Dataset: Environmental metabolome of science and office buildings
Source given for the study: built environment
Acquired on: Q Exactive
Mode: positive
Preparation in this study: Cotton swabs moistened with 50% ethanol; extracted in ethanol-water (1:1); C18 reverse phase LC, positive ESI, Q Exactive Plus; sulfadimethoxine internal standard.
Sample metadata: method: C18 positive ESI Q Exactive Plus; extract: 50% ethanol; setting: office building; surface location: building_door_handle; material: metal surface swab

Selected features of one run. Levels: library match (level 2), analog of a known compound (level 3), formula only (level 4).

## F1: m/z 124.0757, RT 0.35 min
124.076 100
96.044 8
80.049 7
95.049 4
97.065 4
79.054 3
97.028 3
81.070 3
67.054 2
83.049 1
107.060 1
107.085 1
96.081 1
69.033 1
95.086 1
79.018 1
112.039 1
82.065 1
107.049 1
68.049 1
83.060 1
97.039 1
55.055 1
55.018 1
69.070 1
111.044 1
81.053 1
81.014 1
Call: The ion is C7H10NO+. (p = 0.97).
Peak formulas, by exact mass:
- m/z 124.076 C7H10NO+ (precursor)
- m/z 107.049 C7H7O+ (loss of NH3)
- m/z 97.065 C6H9O+ (loss of HCN)
- m/z 96.081 C6H10N+ (loss of CO)
- m/z 96.044 C5H6NO+ (loss of C2H4)
- m/z 95.049 C6H7O+ (loss of CH3N)
- m/z 83.049 C5H7O+ (loss of C2H3N)
- m/z 82.065 C5H8N+ (loss of C2H2O)
- m/z 81.070 C6H9+ (loss of HNCO)
- m/z 80.049 C5H6N+ (loss of C2H4O)
- m/z 79.054 C6H7+ (loss of CH3NO)
- m/z 79.018 C5H3O+ (loss of C2H7N)
- m/z 69.070 C5H9+ (loss of C2HNO)
- m/z 69.033 C4H5O+ (loss of C3H5N)
- m/z 68.049 C4H6N+ (loss of C3H4O)
- m/z 67.054 C5H7+ (loss of C2H3NO)
- m/z 55.055 C4H7+ (loss of C3H3NO)
- m/z 55.018 C3H3O+ (loss of C4H7N)

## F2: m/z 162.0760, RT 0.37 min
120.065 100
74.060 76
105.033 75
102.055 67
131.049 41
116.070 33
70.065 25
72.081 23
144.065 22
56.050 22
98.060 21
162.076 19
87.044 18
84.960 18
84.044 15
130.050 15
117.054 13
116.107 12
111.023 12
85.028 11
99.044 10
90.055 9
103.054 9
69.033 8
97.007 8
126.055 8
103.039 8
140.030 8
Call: C6H12NO4+; most likely C6H11NO4 as [M+H]+. No structure assigned. (p = 0.98).
Peak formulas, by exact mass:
- m/z 162.076 C6H12NO4+ (precursor)
- m/z 144.065 C6H10NO3+ (loss of H2O)
- m/z 130.050 C5H8NO3+ (loss of CH4O)
- m/z 126.055 C6H8NO2+ (loss of 2 H2O)
- m/z 120.065 C4H10NO3+ (loss of C2H2O)
- m/z 117.054 C5H9O3+ (loss of CH3NO)
- m/z 116.070 C5H10NO2+ (loss of CH2O2)
- m/z 103.039 C4H7O3+ (loss of C2H5NO)
- m/z 102.055 C4H8NO2+ (loss of C2H4O2)
- m/z 99.044 C5H7O2+ (loss of CH5NO2)
- m/z 98.060 C5H8NO+ (loss of CH2O2 + H2O)
- m/z 90.055 C3H8NO2+ (loss of C3H4O2)
- m/z 87.044 C4H7O2+ (loss of C2H5NO2)
- m/z 85.028 C4H5O2+ (loss of C2H7NO2)
- m/z 84.044 C4H6NO+ (loss of C2H6O3)
- m/z 74.060 C3H8NO+ (loss of C3H4O3)
- m/z 72.081 C4H10N+ (loss of C2H2O4)
- m/z 70.065 C4H8N+ (loss of C2H4O4)
- m/z 69.033 C4H5O+ (loss of C2H7NO3)
- m/z 56.050 C3H6N+ (loss of C3H6O4)

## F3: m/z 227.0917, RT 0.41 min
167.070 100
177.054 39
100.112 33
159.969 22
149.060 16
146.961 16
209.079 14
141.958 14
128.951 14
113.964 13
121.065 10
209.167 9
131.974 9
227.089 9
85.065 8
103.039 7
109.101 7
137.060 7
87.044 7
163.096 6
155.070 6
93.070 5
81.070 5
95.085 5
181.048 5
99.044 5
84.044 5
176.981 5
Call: C11H15O5+; most likely C11H14O5 as [M+H]+. No structure assigned. (p = 0.93).
Peak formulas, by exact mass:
- m/z 227.089 C11H15O5+ (precursor)
- m/z 177.054 C10H9O3+ (loss of CH6O2)
- m/z 167.070 C9H11O3+ (loss of C2H4O2)
- m/z 155.070 C8H11O3+ (loss of C3H4O2)
- m/z 149.060 C9H9O2+ (loss of C2H6O3)
- m/z 137.060 C8H9O2+ (loss of C3H6O3)
- m/z 121.065 C8H9O+ (loss of C3H6O4)
- m/z 109.101 C8H13+ (loss of C3H2O5)
- m/z 103.039 C4H7O3+ (loss of C7H8O2)
- m/z 99.044 C5H7O2+ (loss of C6H8O3)
- m/z 95.085 C7H11+ (loss of C4H4O5)
- m/z 93.070 C7H9+ (loss of C4H6O5)
- m/z 87.044 C4H7O2+ (loss of C7H8O3)
- m/z 85.065 C5H9O+ (loss of C6H6O4)
- m/z 81.070 C6H9+ (loss of C5H6O5)

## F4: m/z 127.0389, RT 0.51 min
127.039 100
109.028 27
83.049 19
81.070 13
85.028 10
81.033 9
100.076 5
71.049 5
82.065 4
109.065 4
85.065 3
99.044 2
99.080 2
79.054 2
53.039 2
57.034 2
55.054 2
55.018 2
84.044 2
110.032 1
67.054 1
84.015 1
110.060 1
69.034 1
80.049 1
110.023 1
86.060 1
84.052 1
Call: The ion is C6H7O3+. (p = 1.00).
Peak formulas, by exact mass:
- m/z 127.039 C6H7O3+ (precursor)
- m/z 109.028 C6H5O2+ (loss of H2O)
- m/z 99.044 C5H7O2+ (loss of CO)
- m/z 85.028 C4H5O2+ (loss of C2H2O)
- m/z 83.049 C5H7O+ (loss of CO2)
- m/z 81.033 C5H5O+ (loss of CH2O2)
- m/z 71.049 C4H7O+ (loss of C2O2)
- m/z 69.034 C4H5O+ (loss of C2H2O2)
- m/z 57.034 C3H5O+ (loss of C3H2O2)
- m/z 55.054 C4H7+ (loss of C2O3)
- m/z 55.018 C3H3O+ (loss of C3H4O2)
- m/z 53.039 C4H5+ (loss of C2H2O3)

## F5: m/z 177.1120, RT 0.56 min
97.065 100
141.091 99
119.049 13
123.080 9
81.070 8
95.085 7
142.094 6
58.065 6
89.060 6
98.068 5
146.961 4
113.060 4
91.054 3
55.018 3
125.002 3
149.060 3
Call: C8H17O4+; most likely C8H16O4 as [M+H]+. No structure assigned. (p = 0.95).
Peak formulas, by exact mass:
- m/z 141.091 C8H13O2+ (loss of 2 H2O)
- m/z 123.080 C8H11O+ (loss of 3 H2O)
- m/z 97.065 C6H9O+ (loss of C2H8O3)
- m/z 95.085 C7H11+ (loss of CH6O4)
- m/z 89.060 C4H9O2+ (loss of C4H8O2)
- m/z 81.070 C6H9+ (loss of C2H8O4)
Ranked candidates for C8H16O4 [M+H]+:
- CC(O)C1(O)CCC(O)OC1C (in silico) 18%
- 2,3-Dihydropyrenophorolic acid, CC(O)CCC(O)CCC(=O)O 4%
- other 78%

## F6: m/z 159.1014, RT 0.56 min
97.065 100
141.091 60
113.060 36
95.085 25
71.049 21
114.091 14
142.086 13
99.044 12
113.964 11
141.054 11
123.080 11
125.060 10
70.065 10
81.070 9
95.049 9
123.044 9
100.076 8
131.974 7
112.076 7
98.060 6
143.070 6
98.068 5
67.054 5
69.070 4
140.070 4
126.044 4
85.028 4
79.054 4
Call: C8H15O3+; most likely C8H14O3 as [M+H]+. No structure assigned. (p = 0.84).
Peak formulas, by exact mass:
- m/z 143.070 C7H11O3+ (loss of CH4)
- m/z 141.091 C8H13O2+ (loss of H2O)
- m/z 125.060 C7H9O2+ (loss of CH6O)
- m/z 123.080 C8H11O+ (loss of 2 H2O)
- m/z 113.060 C6H9O2+ (loss of C2H6O)
- m/z 99.044 C5H7O2+ (loss of C3H8O)
- m/z 97.065 C6H9O+ (loss of C2H6O2)
- m/z 95.085 C7H11+ (loss of CH2O2 + H2O)
- m/z 95.049 C6H7O+ (loss of C2H8O2)
- m/z 81.070 C6H9+ (loss of C2H6O3)
- m/z 71.049 C4H7O+ (loss of C4H8O2)
- m/z 69.070 C5H9+ (loss of C3H6O3)
- m/z 67.054 C5H7+ (loss of C3H8O3)
Ranked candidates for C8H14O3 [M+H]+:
- 7-keto-n-caprylic acid, CC(=O)CCCCCC(=O)O 10%
- 3-(oxan-3-yl)propanoic acid, O=C(O)CCC1CCCOC1 6%
- 2-(2,5-dimethyloxolan-3-yl)acetic acid, CC1CC(CC(=O)O)C(C)O1 4%
- other 80%

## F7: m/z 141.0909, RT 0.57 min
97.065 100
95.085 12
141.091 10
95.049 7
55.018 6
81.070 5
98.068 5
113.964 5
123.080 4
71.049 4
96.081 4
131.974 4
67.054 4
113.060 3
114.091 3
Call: The ion is C8H13O2+. Possibly formed in the source. (p = 1.00).
Peak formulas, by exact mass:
- m/z 141.091 C8H13O2+ (precursor)
- m/z 123.080 C8H11O+ (loss of H2O)
- m/z 97.065 C6H9O+ (loss of C2H4O)
- m/z 95.085 C7H11+ (loss of CH2O2)
- m/z 95.049 C6H7O+ (loss of C2H6O)
- m/z 81.070 C6H9+ (loss of C2H4O2)
- m/z 55.018 C3H3O+ (loss of C5H10O)

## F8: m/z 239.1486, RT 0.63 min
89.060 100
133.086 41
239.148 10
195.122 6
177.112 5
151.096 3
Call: The ion is C10H23O6+. Likely class: Organooxygen compounds. Possibly formed in the source. (p = 1.00).
Peak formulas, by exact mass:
- m/z 239.148 C10H23O6+ (precursor)
- m/z 195.122 C8H19O5+ (loss of C2H4O)
- m/z 177.112 C8H17O4+ (loss of C2H6O2)
- m/z 133.086 C6H13O3+ (loss of C4H10O3)
- m/z 89.060 C4H9O2+ (loss of C6H14O4)

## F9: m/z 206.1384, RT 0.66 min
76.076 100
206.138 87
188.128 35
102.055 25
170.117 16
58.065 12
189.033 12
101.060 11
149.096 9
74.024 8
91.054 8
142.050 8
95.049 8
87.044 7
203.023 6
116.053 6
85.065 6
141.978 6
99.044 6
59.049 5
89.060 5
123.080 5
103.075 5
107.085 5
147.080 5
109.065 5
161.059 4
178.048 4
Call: [M+H]+ of C9H19NO4. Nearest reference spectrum Dexpanthenol, CC(C)(CO)C(O)C(=O)NCCCO; the fit is partial, so an isomer is as likely.
Peak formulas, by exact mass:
- m/z 206.138 C9H20NO4+ (precursor)
- m/z 188.128 C9H18NO3+ (loss of H2O)
- m/z 170.117 C9H16NO2+ (loss of 2 H2O)
- m/z 103.075 C5H11O2+ (loss of C4H9NO2)
- m/z 102.055 C4H8NO2+ (loss of C5H12O2)
- m/z 95.049 C6H7O+ (loss of C3H13NO3)
- m/z 85.065 C5H9O+ (loss of C4H11NO3)
- m/z 76.076 C3H10NO+ (loss of C6H10O3)
- m/z 74.024 C2H4NO2+ (loss of C7H16O2)
- m/z 59.049 C3H7O+ (loss of C6H13NO3)
- m/z 58.065 C3H8N+ (loss of C6H12O4)

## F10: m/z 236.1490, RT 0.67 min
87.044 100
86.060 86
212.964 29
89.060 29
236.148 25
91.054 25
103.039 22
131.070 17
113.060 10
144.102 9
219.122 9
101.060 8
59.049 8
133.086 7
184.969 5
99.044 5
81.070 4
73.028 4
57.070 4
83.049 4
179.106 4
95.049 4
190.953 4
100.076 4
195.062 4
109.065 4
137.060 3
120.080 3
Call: The ion is C10H22NO5+. (p = 1.00).
Peak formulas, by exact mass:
- m/z 236.148 C10H22NO5+ (precursor)
- m/z 219.122 C10H19O5+ (loss of NH3)
- m/z 144.102 C7H14NO2+ (loss of C3H8O3)
- m/z 133.086 C6H13O3+ (loss of C4H9NO2)
- m/z 131.070 C6H11O3+ (loss of C4H11NO2)
- m/z 113.060 C6H9O2+ (loss of C4H13NO3)
- m/z 103.039 C4H7O3+ (loss of C6H15NO2)
- m/z 101.060 C5H9O2+ (loss of C5H13NO3)
- m/z 99.044 C5H7O2+ (loss of C5H15NO3)
- m/z 91.054 C7H7+ (loss of C3H15NO5)
- m/z 89.060 C4H9O2+ (loss of C6H13NO3)
- m/z 87.044 C4H7O2+ (loss of C6H15NO3)
- m/z 86.060 C4H8NO+ (loss of C6H14O4)
- m/z 83.049 C5H7O+ (loss of C5H15NO4)
- m/z 81.070 C6H9+ (loss of C4H13NO5)
- m/z 73.028 C3H5O2+ (loss of C7H17NO3)
- m/z 59.049 C3H7O+ (loss of C7H15NO4)
- m/z 57.070 C4H9+ (loss of C6H13NO5)

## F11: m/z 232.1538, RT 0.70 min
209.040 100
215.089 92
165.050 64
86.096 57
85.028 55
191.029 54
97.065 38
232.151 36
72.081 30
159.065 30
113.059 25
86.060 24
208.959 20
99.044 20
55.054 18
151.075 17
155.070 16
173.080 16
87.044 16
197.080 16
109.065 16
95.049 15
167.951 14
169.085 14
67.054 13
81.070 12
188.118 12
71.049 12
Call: acylcarnitine; CAR 4:0; C11H21NO4; [M+H]+. The spectrum gives chain length, not branching or attachment site.
Peak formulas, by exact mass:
- m/z 173.080 C8H13O4+ (loss of C3H9N)
- m/z 169.085 C9H13O3+ (loss of C2H9NO)
- m/z 159.065 C7H11O4+ (loss of C4H11N)
- m/z 155.070 C8H11O3+ (loss of C3H11NO)
- m/z 151.075 C9H11O2+ (loss of C2H11NO2)
- m/z 113.059 C6H9O2+ (loss of C5H13NO2)
- m/z 109.065 C7H9O+ (loss of C4H13NO3)
- m/z 99.044 C5H7O2+ (loss of C6H15NO2)
- m/z 97.065 C6H9O+ (loss of C5H13NO3)
- m/z 95.049 C6H7O+ (loss of C5H15NO3)
- m/z 87.044 C4H7O2+ (loss of C7H15NO2)
- m/z 86.096 C5H12N+ (loss of C6H10O4)
- m/z 86.060 C4H8NO+ (loss of C7H14O3)
- m/z 85.028 C4H5O2+ (loss of C7H17NO2)
- m/z 81.070 C6H9+ (loss of C5H13NO4)
- m/z 72.081 C4H10N+ (loss of C7H12O4)
- m/z 71.049 C4H7O+ (loss of C7H15NO3)
- m/z 67.054 C5H7+ (loss of C6H15NO4)
- m/z 55.054 C4H7+ (loss of C7H15NO4)

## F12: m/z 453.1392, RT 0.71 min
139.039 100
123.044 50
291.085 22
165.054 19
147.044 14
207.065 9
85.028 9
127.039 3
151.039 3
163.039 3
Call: C21H25O11+; most likely C21H24O11 as [M+H]+. No structure assigned. (p = 0.99).
Peak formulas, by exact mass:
- m/z 207.065 C11H11O4+
- m/z 165.054 C9H9O3+
- m/z 147.044 C9H7O2+
- m/z 139.039 C7H7O3+
- m/z 123.044 C7H7O2+
- m/z 85.028 C4H5O2+
Ranked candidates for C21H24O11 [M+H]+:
- Catechin 7-O-glucopyranoside, OCC1OC(Oc2cc(O)c3c(c2)OC(c2ccc(O)c(O)c2)C(O)C3)C(O)C(O)C1O 50%
- Catechin-5-O-glucoside, OCC1OC(Oc2cc(O)cc3c2CC(O)C(c2ccc(O)c(O)c2)O3)C(O)C(O)C1O 17%
- Catechin 4'-O-glucopyranoside, OCC1OC(Oc2ccc(C3Oc4cc(O)cc(O)c4CC3O)cc2O)C(O)C(O)C1O 7%
- Catechin 3'-glucoside, OCC1OC(Oc2cc(C3Oc4cc(O)cc(O)c4CC3O)ccc2O)C(O)C(O)C1O 5%
- other 21%

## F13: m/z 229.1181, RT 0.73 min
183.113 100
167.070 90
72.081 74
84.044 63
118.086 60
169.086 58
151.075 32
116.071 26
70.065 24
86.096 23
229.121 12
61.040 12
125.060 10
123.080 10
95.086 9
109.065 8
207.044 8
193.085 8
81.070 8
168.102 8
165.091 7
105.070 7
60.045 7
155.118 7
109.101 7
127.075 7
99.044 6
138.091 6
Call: C10H17N2O4+; most likely C10H16N2O4 as [M+H]+. No structure assigned. (p = 0.93).
Peak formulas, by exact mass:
- m/z 229.121 C10H17N2O4+ (precursor)
- m/z 183.113 C9H15N2O2+ (loss of CH2O2)
- m/z 169.086 C9H13O3+ (loss of CH4N2O)
- m/z 168.102 C9H14NO2+ (loss of CH3NO2)
- m/z 167.070 C9H11O3+ (loss of CH6N2O)
- m/z 155.118 C8H15N2O+ (loss of C2H2O3)
- m/z 151.075 C9H11O2+ (loss of CH6N2O2)
- m/z 138.091 C8H12NO+ (loss of C2H5NO3)
- m/z 127.075 C7H11O2+ (loss of C3H6N2O2)
- m/z 125.060 C7H9O2+ (loss of C3H8N2O2)
- m/z 123.080 C8H11O+ (loss of C2H6N2O3)
- m/z 118.086 C5H12NO2+ (loss of C5H5NO2)
- m/z 116.071 C5H10NO2+ (loss of C5H7NO2)
- m/z 109.101 C8H13+ (loss of C2H4N2O4)
- m/z 109.065 C7H9O+ (loss of C3H8N2O3)
- m/z 105.070 C8H9+ (loss of C2H8N2O4)
- m/z 99.044 C5H7O2+ (loss of C5H10N2O2)
- m/z 95.086 C7H11+ (loss of C3H6N2O4)
- m/z 86.096 C5H12N+ (loss of C5H5NO4)
- m/z 84.044 C4H6NO+ (loss of C6H11NO3)
- m/z 81.070 C6H9+ (loss of C4H8N2O4)
- m/z 72.081 C4H10N+ (loss of C6H7NO4)
- m/z 70.065 C4H8N+ (loss of C6H9NO4)
- m/z 60.045 C2H6NO+ (loss of C8H11NO3)
Ranked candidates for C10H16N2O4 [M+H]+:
- Pyroglutamylvaline, CC(C)C(NC(=O)C1CCC(=O)N1)C(=O)O 30%
- 3-(3,6-dioxo-5-propan-2-ylpiperazin-2-yl)propanoic acid, CC(C)C1NC(=O)C(CCC(=O)O)NC1=O 5%
- other 65%

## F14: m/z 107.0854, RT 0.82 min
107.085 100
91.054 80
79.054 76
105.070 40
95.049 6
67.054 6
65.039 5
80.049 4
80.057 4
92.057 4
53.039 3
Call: The ion is C8H11+. (p = 1.00).
Peak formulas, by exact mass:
- m/z 107.085 C8H11+ (precursor)
- m/z 91.054 C7H7+ (loss of CH4)
- m/z 79.054 C6H7+ (loss of C2H4)
- m/z 67.054 C5H7+ (loss of C3H4)
- m/z 65.039 C5H5+ (loss of C3H6)

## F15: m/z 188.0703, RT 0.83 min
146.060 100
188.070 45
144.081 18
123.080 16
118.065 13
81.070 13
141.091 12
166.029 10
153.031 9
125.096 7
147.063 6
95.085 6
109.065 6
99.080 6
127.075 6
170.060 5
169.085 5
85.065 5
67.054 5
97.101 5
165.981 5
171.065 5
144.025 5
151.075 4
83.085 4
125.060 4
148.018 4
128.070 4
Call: The ion is C11H10NO2+. (p = 1.00).
Peak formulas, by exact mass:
- m/z 188.070 C11H10NO2+ (precursor)
- m/z 170.060 C11H8NO+ (loss of H2O)
- m/z 146.060 C9H8NO+ (loss of C2H2O)
- m/z 144.081 C10H10N+ (loss of CO2)
- m/z 118.065 C8H8N+ (loss of C3H2O2)
- m/z 67.054 C5H7+ (loss of C6H3NO2)

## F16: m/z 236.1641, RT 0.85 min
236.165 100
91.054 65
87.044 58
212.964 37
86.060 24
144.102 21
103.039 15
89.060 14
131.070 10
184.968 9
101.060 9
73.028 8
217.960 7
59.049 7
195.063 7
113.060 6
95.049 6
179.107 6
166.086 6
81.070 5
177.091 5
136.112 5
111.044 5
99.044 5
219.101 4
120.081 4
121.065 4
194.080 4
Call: The ion is C14H22NO2+. (p = 0.93).
Peak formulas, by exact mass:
- m/z 236.165 C14H22NO2+ (precursor)
- m/z 179.107 C11H15O2+ (loss of C3H7N)
- m/z 177.091 C11H13O2+ (loss of C3H9N)
- m/z 166.086 C9H12NO2+ (loss of C5H10)
- m/z 144.102 C7H14NO2+ (loss of C7H8)
- m/z 136.112 C9H14N+ (loss of C5H8O2)
- m/z 121.065 C8H9O+ (loss of C6H13NO)
- m/z 120.081 C8H10N+ (loss of C6H12O2)
- m/z 113.060 C6H9O2+ (loss of C8H13N)
- m/z 111.044 C6H7O2+ (loss of C8H15N)
- m/z 101.060 C5H9O2+ (loss of C9H13N)
- m/z 99.044 C5H7O2+ (loss of C9H15N)
- m/z 95.049 C6H7O+ (loss of C8H15NO)
- m/z 91.054 C7H7+ (loss of C7H15NO2)
- m/z 87.044 C4H7O2+ (loss of C10H15N)
- m/z 86.060 C4H8NO+ (loss of C10H14O)
- m/z 81.070 C6H9+ (loss of C8H13NO2)
- m/z 73.028 C3H5O2+ (loss of C11H17N)
- m/z 59.049 C3H7O+ (loss of C11H15NO)

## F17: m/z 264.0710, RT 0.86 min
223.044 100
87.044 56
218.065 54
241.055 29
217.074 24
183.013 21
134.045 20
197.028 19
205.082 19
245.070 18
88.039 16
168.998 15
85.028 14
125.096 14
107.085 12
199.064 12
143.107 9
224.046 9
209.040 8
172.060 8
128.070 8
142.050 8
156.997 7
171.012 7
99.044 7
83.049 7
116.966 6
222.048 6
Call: The ion is C9H14NO8+. (p = 0.93).
Peak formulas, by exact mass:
- m/z 223.044 C7H11O8+ (loss of C2H3N)
- m/z 218.065 C8H12NO6+ (loss of CH2O2)
- m/z 183.013 C4H7O8+ (loss of C5H7N)
- m/z 172.060 C7H10NO4+ (loss of C2H4O4)
- m/z 171.012 C3H7O8+ (loss of C6H7N)
- m/z 168.998 C3H5O8+ (loss of C6H9N)
- m/z 156.997 C2H5O8+ (loss of C7H9N)
- m/z 142.050 C6H8NO3+ (loss of C3H6O5)
- m/z 134.045 C4H8NO4+ (loss of C5H6O4)
- m/z 128.070 C6H10NO2+ (loss of C3H4O6)
- m/z 99.044 C5H7O2+ (loss of C4H7NO6)
- m/z 88.039 C3H6NO2+ (loss of C6H8O6)
- m/z 87.044 C4H7O2+ (loss of C5H7NO6)
- m/z 85.028 C4H5O2+ (loss of C5H9NO6)
- m/z 83.049 C5H7O+ (loss of C4H7NO7)

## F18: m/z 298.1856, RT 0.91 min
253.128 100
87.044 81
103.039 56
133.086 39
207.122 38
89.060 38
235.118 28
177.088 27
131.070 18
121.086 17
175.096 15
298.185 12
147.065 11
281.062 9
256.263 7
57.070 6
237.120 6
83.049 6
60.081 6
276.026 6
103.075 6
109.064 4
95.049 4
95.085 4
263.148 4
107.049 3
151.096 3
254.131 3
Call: C12H28NO7+; most likely C12H24O7 as [M+NH4]+. No structure assigned. Likely class: Carboxylic acids and derivatives. (p = 0.94).
Peak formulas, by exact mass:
- m/z 298.185 C12H28NO7+ (precursor)
- m/z 253.128 C10H21O7+ (loss of C2H7N)
- m/z 235.118 C10H19O6+ (loss of C2H9NO)
- m/z 207.122 C9H19O5+ (loss of C3H9NO2)
- m/z 147.065 C6H11O4+ (loss of C6H17NO3)
- m/z 133.086 C6H13O3+ (loss of C6H15NO4)
- m/z 131.070 C6H11O3+ (loss of C6H17NO4)
- m/z 121.086 C5H13O3+ (loss of C7H15NO4)
- m/z 103.075 C5H11O2+ (loss of C7H17NO5)
- m/z 103.039 C4H7O3+ (loss of C8H21NO4)
- m/z 89.060 C4H9O2+
- m/z 87.044 C4H7O2+
- m/z 83.049 C5H7O+
- m/z 57.070 C4H9+
Ranked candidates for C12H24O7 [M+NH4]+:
- CCOC(=O)COCCOCCOCCOCCO 48%
- other 52%

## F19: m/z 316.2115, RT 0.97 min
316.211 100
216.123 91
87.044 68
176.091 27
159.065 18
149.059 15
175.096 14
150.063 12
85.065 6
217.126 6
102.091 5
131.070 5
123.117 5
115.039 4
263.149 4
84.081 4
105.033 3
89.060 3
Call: C16H30NO5+; most likely C16H29NO5 as [M+H]+. No structure assigned. (p = 0.96).
Peak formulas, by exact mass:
- m/z 316.211 C16H30NO5+ (precursor)
- m/z 216.123 C10H18NO4+ (loss of C6H12O)
- m/z 176.091 C7H14NO4+ (loss of C9H16O)
- m/z 175.096 C8H15O4+ (loss of C8H15NO)
- m/z 159.065 C7H11O4+ (loss of C9H19NO)
- m/z 149.059 C9H9O2+ (loss of C7H21NO3)
- m/z 131.070 C6H11O3+ (loss of C10H19NO2)
- m/z 123.117 C9H15+ (loss of C7H15NO5)
- m/z 115.039 C5H7O3+
- m/z 102.091 C5H12NO+
- m/z 87.044 C4H7O2+
- m/z 85.065 C5H9O+
- m/z 84.081 C5H10N+
Ranked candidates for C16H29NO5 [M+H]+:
- COC(=O)CCC(=O)OCCN1C(C)(C)CC(O)CC1(C)C 49%
- C=C(CC(=O)OC)OOCCN1C(C)(C)CC(O)CC1(C)C 6%
- COC(=O)CCC(=O)OCCN1C(C)(C)CCC(O)C1(C)C 3%
- other 42%

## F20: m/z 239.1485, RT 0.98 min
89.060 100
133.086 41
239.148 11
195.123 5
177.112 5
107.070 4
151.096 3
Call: The ion is C10H23O6+. Possibly formed in the source. (p = 1.00).
Peak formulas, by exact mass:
- m/z 239.148 C10H23O6+ (precursor)
- m/z 195.123 C8H19O5+ (loss of C2H4O)
- m/z 177.112 C8H17O4+ (loss of C2H6O2)
- m/z 133.086 C6H13O3+ (loss of C4H10O3)
- m/z 89.060 C4H9O2+ (loss of C6H14O4)

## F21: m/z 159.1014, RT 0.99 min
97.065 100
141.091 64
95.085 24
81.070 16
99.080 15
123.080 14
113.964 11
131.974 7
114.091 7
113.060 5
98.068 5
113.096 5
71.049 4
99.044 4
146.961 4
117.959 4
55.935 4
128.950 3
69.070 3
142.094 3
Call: C8H15O3+; most likely C8H14O3 as [M+H]+. No structure assigned. (p = 0.93).
Peak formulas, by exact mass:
- m/z 141.091 C8H13O2+ (loss of H2O)
- m/z 123.080 C8H11O+ (loss of 2 H2O)
- m/z 113.096 C7H13O+ (loss of CH2O2)
- m/z 113.060 C6H9O2+ (loss of C2H6O)
- m/z 99.080 C6H11O+ (loss of C2H4O2)
- m/z 99.044 C5H7O2+ (loss of C3H8O)
- m/z 97.065 C6H9O+ (loss of C2H6O2)
- m/z 95.085 C7H11+ (loss of CH2O2 + H2O)
- m/z 81.070 C6H9+ (loss of C2H6O3)
- m/z 71.049 C4H7O+ (loss of C4H8O2)

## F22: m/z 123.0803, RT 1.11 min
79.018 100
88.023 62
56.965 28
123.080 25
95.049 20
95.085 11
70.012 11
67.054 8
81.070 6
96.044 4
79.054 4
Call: C8H11O+; most likely C8H10O as [M+H]+. No structure assigned. (p = 0.97).
Peak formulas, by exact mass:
- m/z 123.080 C8H11O+ (precursor)
- m/z 95.085 C7H11+ (loss of CO)
- m/z 95.049 C6H7O+ (loss of C2H4)
- m/z 81.070 C6H9+ (loss of C2H2O)
- m/z 79.018 C5H3O+ (loss of C3H8)
- m/z 67.054 C5H7+ (loss of C3H4O)
